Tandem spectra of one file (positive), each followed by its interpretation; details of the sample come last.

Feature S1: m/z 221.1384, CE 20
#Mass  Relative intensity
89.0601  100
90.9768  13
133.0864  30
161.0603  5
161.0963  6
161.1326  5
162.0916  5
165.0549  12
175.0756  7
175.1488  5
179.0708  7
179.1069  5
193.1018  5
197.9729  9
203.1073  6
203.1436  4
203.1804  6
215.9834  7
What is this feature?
Ion C10H21O5+, likely [M+H]+ of C10H20O5; structure open.
Chance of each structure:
- 15-Crown-5, C1COCCOCCOCCOCCO1 as [M+H]+ 50%
- pentaethylene glycol, OCCOCCOCCOCCOCCO as [M+H-H2O]+ 14%
- not listed 36%
Peak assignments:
- 133.0864: C6H13O3+ (C4H8O2 lost)
- 89.0601: C4H9O2+ (C6H12O3 lost)

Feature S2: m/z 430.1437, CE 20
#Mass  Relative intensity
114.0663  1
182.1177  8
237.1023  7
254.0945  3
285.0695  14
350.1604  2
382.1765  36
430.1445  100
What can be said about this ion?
Ion C21H24N3O5S+, likely [M+H]+ of C21H23N3O5S; structure open.
Chance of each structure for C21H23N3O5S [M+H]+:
- O=C(O)COCCN1CCN(C2=Nc3ccc(O)cc3S(=O)c3ccccc32)CC1 (in silico) 17%
- not listed 83%
Peak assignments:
- 430.1445: precursor
- 382.1765: C21H24N3O4+ (OS lost)
- 285.0695: C15H13N2O2S+ (C6H11NO3 lost)
- 237.1023: C15H13N2O+ (C6H11NO4S lost)
- 182.1177: C10H16NO2+

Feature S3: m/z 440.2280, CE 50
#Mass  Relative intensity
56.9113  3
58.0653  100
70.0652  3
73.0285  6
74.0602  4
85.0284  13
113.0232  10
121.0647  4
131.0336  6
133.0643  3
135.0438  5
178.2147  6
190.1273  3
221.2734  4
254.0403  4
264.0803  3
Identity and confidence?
Composition C22H34NO8+; not identified further. Likely class: Organooxygen compounds.
Chance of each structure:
- CN(C)CC(c1ccc(OC2OC(C(=O)O)C(O)C(O)C2O)cc1)C1(O)CCCCC1 as [M+H]+ 27%
- COc1cccc(C2(O)CCCCC2C[N+](C)(C)C2OC(C(=O)O)C(O)C(O)C2O)c1 as [M]+ 5%
- COc1cccc(C2(OC3OC(C(=O)O)C(O)C(O)C3O)CCCCC2CN(C)C)c1 as [M+H]+ (in silico) 5%
- not listed 63%
Peak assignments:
- 135.0438: C8H7O2+
- 131.0336: C5H7O4+
- 113.0232: C5H5O3+
- 85.0284: C4H5O2+
- 74.0602: C3H8NO+
- 73.0285: C3H5O2+
- 58.0653: C3H8N+

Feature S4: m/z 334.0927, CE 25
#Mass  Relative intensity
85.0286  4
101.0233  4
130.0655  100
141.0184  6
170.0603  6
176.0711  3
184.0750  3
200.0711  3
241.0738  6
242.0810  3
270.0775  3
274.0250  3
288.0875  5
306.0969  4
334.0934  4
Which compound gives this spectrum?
Composition C16H16NO7+; not identified further.
Chance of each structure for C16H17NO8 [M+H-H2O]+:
- Indolylacetylglucuronide, O=C(Cc1c[nH]c2ccccc12)OC1OC(C(=O)O)C(O)C(O)C1O 7%
- O=C(O)Cc1cn(C2OC(C(=O)O)C(O)C(O)C2O)c2ccccc12 (in silico) 4%
- not listed 89%
Peak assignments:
- 334.0934: precursor
- 306.0969: C15H16NO6+ (CO lost)
- 288.0875: C15H14NO5+ (CH2O2 lost)
- 170.0603: C11H8NO+ (C5H8O6 lost)
- 141.0184: C6H5O4+ (C10H11NO3 lost)
- 130.0655: C9H8N+
- 101.0233: C4H5O3+
- 85.0286: C4H5O2+

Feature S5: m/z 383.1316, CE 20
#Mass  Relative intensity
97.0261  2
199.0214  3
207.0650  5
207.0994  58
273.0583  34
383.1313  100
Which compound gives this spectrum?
Ion C16H24NaO9+, likely [M+Na]+ of C16H24O9; structure open.
Chance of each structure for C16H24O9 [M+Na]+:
- CC(=CC1C(C(=O)OC2OC(C(=O)O)C(O)C(O)C2O)C1(C)C)CO 11%
- not listed 89%
Peak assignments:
- 383.1313: precursor
- 273.0583: C9H14NaO8+ (C7H10O lost)
- 207.0994: C10H16NaO3+ (C6H8O6 lost)
- 207.0650: C11H11O4+ (C5H13NaO5 lost)
- 199.0214: C6H8NaO6+ (C10H16O3 lost)

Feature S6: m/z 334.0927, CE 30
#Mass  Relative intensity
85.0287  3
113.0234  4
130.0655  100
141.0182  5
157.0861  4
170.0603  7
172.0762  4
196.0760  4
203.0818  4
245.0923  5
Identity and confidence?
Composition C16H16NO7+; not identified further.
Chance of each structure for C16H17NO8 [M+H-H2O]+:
- Indolylacetylglucuronide, O=C(Cc1c[nH]c2ccccc12)OC1OC(C(=O)O)C(O)C(O)C1O 7%
- O=C(O)Cc1cn(C2OC(C(=O)O)C(O)C(O)C2O)c2ccccc12 (in silico) 4%
- not listed 89%
Peak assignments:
- 170.0603: C11H8NO+ (C5H8O6 lost)
- 141.0182: C6H5O4+ (C10H11NO3 lost)
- 130.0655: C9H8N+

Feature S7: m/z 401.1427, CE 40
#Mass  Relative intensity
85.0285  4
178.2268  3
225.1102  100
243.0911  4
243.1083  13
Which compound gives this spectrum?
Composition C16H26NaO10+; not identified further. Another ion of the same compound would help confirm this.
Peak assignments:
- 243.1083: C8H19O8+ (C8H7NaO2 lost)
- 225.1102: C10H18NaO4+ (C6H8O6 lost)

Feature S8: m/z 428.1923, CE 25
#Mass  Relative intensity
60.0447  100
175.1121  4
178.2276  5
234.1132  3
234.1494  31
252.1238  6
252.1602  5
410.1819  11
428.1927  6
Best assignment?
Precursor ion composition C20H30NO9+; no structure assigned.
Peak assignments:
- 428.1927: precursor
- 410.1819: C20H28NO8+ (H2O lost)
- 252.1602: C14H22NO3+ (C6H8O6 lost)
- 252.1238: C13H18NO4+ (C7H12O5 lost)
- 234.1494: C14H20NO2+ (C6H10O7 lost)
- 175.1121: C12H15O+
- 60.0447: C2H6NO+

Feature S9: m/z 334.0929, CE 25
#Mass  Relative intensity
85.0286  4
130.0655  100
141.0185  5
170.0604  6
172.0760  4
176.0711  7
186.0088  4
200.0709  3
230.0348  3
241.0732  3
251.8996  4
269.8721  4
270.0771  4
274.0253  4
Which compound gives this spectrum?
Composition C16H16NO7+; not identified further.
Chance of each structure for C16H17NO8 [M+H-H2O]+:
- Indolylacetylglucuronide, O=C(Cc1c[nH]c2ccccc12)OC1OC(C(=O)O)C(O)C(O)C1O 7%
- O=C(O)Cc1cn(C2OC(C(=O)O)C(O)C(O)C2O)c2ccccc12 (in silico) 4%
- not listed 89%
Peak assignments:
- 176.0711: C10H10NO2+ (C6H6O5 lost)
- 170.0604: C11H8NO+ (C5H8O6 lost)
- 141.0185: C6H5O4+ (C10H11NO3 lost)
- 130.0655: C9H8N+

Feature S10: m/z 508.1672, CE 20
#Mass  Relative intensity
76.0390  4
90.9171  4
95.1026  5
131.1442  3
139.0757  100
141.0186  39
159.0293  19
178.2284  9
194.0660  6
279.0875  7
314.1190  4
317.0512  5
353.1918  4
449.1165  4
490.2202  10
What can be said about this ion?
Ion C20H30NO14+, likely [M+NH4]+ of C20H26O14; structure open. Likely class: Organooxygen compounds.
Peak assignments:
- 317.0512: C12H13O10+ (C8H17NO4 lost)
- 279.0875: C14H15O6+
- 194.0660: C6H12NO6+
- 159.0293: C6H7O5+
- 141.0186: C6H5O4+
- 139.0757: C8H11O2+

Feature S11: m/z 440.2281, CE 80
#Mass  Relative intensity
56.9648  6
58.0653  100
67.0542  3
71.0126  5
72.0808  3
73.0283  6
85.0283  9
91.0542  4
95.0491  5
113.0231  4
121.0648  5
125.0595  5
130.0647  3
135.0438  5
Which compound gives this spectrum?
Composition C22H34NO8+; not identified further. Likely class: Organooxygen compounds.
Chance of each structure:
- CN(C)CC(c1ccc(OC2OC(C(=O)O)C(O)C(O)C2O)cc1)C1(O)CCCCC1 as [M+H]+ 26%
- COc1cccc(C2(O)CCCCC2C[N+](C)(C)C2OC(C(=O)O)C(O)C(O)C2O)c1 as [M]+ 5%
- COc1cccc(C2(OC3OC(C(=O)O)C(O)C(O)C3O)CCCCC2CN(C)C)c1 as [M+H]+ (in silico) 5%
- not listed 64%
Peak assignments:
- 135.0438: C8H7O2+
- 125.0595: C7H9O2+
- 121.0648: C8H9O+
- 95.0491: C6H7O+
- 85.0283: C4H5O2+
- 73.0283: C3H5O2+
- 71.0126: C3H3O2+
- 58.0653: C3H8N+

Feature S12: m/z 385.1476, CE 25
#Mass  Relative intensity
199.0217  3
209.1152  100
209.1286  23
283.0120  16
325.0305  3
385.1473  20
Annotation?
Ion C16H26NaO9+, likely [M+Na]+ of C16H26O9; structure open.
Peak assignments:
- 385.1473: precursor
- 209.1152: C10H18NaO3+ (C6H8O6 lost)

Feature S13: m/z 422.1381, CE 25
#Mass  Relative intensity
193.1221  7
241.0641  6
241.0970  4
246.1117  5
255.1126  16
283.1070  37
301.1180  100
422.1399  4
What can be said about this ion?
Composition C19H24N3O6S+; not identified further.
Peak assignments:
- 422.1399: precursor
- 301.1180: C16H17N2O4+ (C3H7NO2S lost)
- 255.1126: C15H15N2O2+ (C4H9NO4S lost)
- 241.0641: C10H13N2O3S+ (C9H11NO3 lost)
- 193.1221: C12H17O2+

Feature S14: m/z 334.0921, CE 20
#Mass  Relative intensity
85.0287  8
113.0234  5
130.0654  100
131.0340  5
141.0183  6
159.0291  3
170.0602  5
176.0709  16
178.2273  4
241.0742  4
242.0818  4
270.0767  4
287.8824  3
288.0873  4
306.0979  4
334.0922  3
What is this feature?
Composition C16H16NO7+; not identified further.
Chance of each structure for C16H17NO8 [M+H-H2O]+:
- Indolylacetylglucuronide, O=C(Cc1c[nH]c2ccccc12)OC1OC(C(=O)O)C(O)C(O)C1O 7%
- O=C(O)Cc1cn(C2OC(C(=O)O)C(O)C(O)C2O)c2ccccc12 (in silico) 4%
- not listed 89%
Peak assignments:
- 334.0922: precursor
- 306.0979: C15H16NO6+ (CO lost)
- 288.0873: C15H14NO5+ (CH2O2 lost)
- 176.0709: C10H10NO2+ (C6H6O5 lost)
- 170.0602: C11H8NO+ (C5H8O6 lost)
- 141.0183: C6H5O4+ (C10H11NO3 lost)
- 131.0340: C5H7O4+
- 130.0654: C9H8N+
- 113.0234: C5H5O3+
- 85.0287: C4H5O2+

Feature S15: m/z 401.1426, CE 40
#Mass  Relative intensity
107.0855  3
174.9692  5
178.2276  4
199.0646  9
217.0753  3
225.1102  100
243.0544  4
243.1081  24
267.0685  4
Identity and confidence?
Composition C16H26NaO10+; not identified further.
Peak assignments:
- 267.0685: C7H16NaO9+ (C9H10O lost)
- 243.1081: C8H19O8+ (C8H7NaO2 lost)
- 225.1102: C10H18NaO4+ (C6H8O6 lost)

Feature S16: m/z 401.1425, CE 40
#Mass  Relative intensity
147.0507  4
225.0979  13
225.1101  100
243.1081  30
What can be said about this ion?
Composition C16H26NaO10+; not identified further.
Peak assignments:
- 243.1081: C8H19O8+ (C8H7NaO2 lost)
- 225.1101: C10H18NaO4+ (C6H8O6 lost)
- 225.0979: C8H17O7+ (C8H9NaO3 lost)

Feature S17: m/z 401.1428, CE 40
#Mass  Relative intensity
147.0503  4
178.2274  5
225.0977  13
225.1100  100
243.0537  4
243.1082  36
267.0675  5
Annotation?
Composition C16H26NaO10+; not identified further.
Peak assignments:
- 243.1082: C8H19O8+ (C8H7NaO2 lost)
- 225.1100: C10H18NaO4+ (C6H8O6 lost)
- 225.0977: C8H17O7+ (C8H9NaO3 lost)

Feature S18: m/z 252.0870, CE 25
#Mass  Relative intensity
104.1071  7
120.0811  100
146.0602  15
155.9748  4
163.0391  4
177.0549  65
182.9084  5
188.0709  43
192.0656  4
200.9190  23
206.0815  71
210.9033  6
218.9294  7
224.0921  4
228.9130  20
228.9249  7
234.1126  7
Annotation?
Composition C12H14NO5+; not identified further. Likely class: Carboxylic acids and derivatives.
Peak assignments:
- 224.0921: C11H14NO4+ (CO lost)
- 206.0815: C11H12NO3+ (CH2O2 lost)
- 188.0709: C11H10NO2+ (CH2O2 + H2O lost)
- 177.0549: C10H9O3+ (C2H5NO2 lost)
- 146.0602: C9H8NO+ (C3H6O4 lost)
- 120.0811: C8H10N+ (C4H4O5 lost)

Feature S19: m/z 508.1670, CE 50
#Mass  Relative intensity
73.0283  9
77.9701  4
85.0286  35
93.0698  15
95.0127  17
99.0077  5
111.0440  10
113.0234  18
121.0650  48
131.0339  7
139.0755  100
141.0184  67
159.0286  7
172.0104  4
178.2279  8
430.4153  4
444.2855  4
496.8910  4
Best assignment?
Composition C20H30NO14+; not identified further. Likely class: Organooxygen compounds.
Peak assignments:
- 159.0286: C6H7O5+
- 141.0184: C6H5O4+
- 139.0755: C8H11O2+
- 131.0339: C5H7O4+
- 121.0650: C8H9O+
- 113.0234: C5H5O3+
- 111.0440: C6H7O2+
- 99.0077: C4H3O3+
- 95.0127: C5H3O2+
- 93.0698: C7H9+
- 85.0286: C4H5O2+
- 73.0283: C3H5O2+

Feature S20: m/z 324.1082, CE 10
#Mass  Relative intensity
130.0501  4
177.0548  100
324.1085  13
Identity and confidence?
Composition C15H18NO7+; not identified further.
Peak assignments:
- 324.1085: precursor
- 177.0548: C10H9O3+ (C5H9NO4 lost)
- 130.0501: C5H8NO3+ (C10H10O4 lost)

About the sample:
Source given for the study: Homo sapiens
Title: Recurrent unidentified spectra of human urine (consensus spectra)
